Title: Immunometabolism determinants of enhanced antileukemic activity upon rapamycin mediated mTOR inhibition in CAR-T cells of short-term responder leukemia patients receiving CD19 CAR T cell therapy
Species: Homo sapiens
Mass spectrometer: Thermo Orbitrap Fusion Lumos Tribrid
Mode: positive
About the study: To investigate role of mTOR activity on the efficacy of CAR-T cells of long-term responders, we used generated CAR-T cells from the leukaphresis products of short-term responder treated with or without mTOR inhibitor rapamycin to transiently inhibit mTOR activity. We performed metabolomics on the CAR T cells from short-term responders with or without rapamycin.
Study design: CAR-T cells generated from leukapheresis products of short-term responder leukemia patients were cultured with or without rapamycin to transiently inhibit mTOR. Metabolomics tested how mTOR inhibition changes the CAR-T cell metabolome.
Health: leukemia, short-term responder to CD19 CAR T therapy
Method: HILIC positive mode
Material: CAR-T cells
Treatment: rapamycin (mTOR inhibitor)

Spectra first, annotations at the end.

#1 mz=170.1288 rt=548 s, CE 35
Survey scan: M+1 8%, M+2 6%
42.0337 [9] [C2H4N+] | 43.9710 [3] | 44.0493 [4] | 55.0548 [4] | 59.0602 [20] [C2H7N2+] | 65.9469 [4] | 68.0493 [56] [C4H6N+] | 70.0649 [72] [C4H8N+] | 104.9784 [4] | 111.0914 [100] [C6H11N2+ loss of C2H5NO] | 112.0755 [5] [C6H10NO+ loss of C2H6N2] | 116.0121 [4] | 128.0819 [4] [C5H10N3O+ loss of C3H6] | 155.0621 [3]
#2 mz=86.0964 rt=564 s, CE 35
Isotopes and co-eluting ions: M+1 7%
42.0338 [1] | 47.9762 [1] | 53.0134 [1] | 55.0139 [1] | 56.0493 [1] | 58.0649 [38] [C3H8N+ loss of C2H4] | 67.0592 [1] | 68.0493 [1] | 86.0962 [100] [C5H12N+ precursor]
#3 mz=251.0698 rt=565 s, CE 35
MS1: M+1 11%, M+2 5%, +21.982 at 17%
45.0334 [46] [C2H5O+] | 45.0598 [15] | 50.9215 [17] | 56.0495 [16] [C3H6N+] | 59.0490 [34] [C3H7O+] | 70.0650 [49] [C4H8N+] | 72.0442 [28] [C3H6NO+] | 73.0283 [17] [C3H5O2+] | 81.0248 [17] | 97.0758 [22] [C5H9N2+] | 104.9953 [16] | 113.1073 [18] [C6H13N2+] | 114.0546 [35] [C5H8NO2+] | 118.8751 [16] | 136.8409 [15] | 152.0374 [100] [C4H10NO3S+ loss of C4H5NO2] | 161.1292 [16] | 179.0482 [57] [C5H11N2O3S+ loss of C3H4O2] | 211.9238 [20] | 223.0751 [32] [C7H15N2O4S+ loss of CO] | 251.0692 [80] [C8H15N2O5S+ precursor]
#4 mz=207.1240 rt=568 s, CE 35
42.0337 [37] [C2H4N+] | 43.0178 [12] [C2H3O+] | 59.0603 [10] [C2H7N2+] | 65.9255 [10] | 66.0337 [27] [C4H4N+] | 80.9490 [10] | 83.0601 [100] [C4H7N2+] | 84.0441 [10] [C4H6NO+] | 95.0890 [8] | 102.0086 [10] | 104.8482 [8] | 108.9805 [8] | 120.0196 [11] | 124.0867 [30] [C6H10N3+ loss of C4H5NO] | 143.0359 [14] | 148.0865 [29] [C8H10N3+ loss of C2H5NO] | 149.9916 [9] | 165.1133 [35] [C8H13N4+ loss of C2H2O] | 166.0976 [13] [C8H12N3O+ loss of C2H3N]
#5 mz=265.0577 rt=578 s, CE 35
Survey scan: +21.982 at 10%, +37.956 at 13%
56.9646 [19] | 56.9770 [4] | 59.0602 [100] [C2H7N2+] | 66.0336 [7] [C4H4N+] | 83.0602 [23] [C4H7N2+] | 92.8938 [6] | 107.0602 [8] [C6H7N2+] | 124.0866 [32] [C6H10N3+] | 148.0865 [31] [C8H10N3+] | 150.0958 [5] | 165.1131 [40] | 166.0974 [7] | 206.1398 [12] | 207.1239 [17] | 223.0466 [8]

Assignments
1 (170.1288): The ion is C8H16N3O+.
2 (86.0964): The ion is C5H12N+.
3 (251.0698): The ion is C8H15N2O5S+.
4 (207.1240): The ion is C10H15N4O+.
5 (265.0577): Level 4: C11H12N4S2 | [M+H]+.
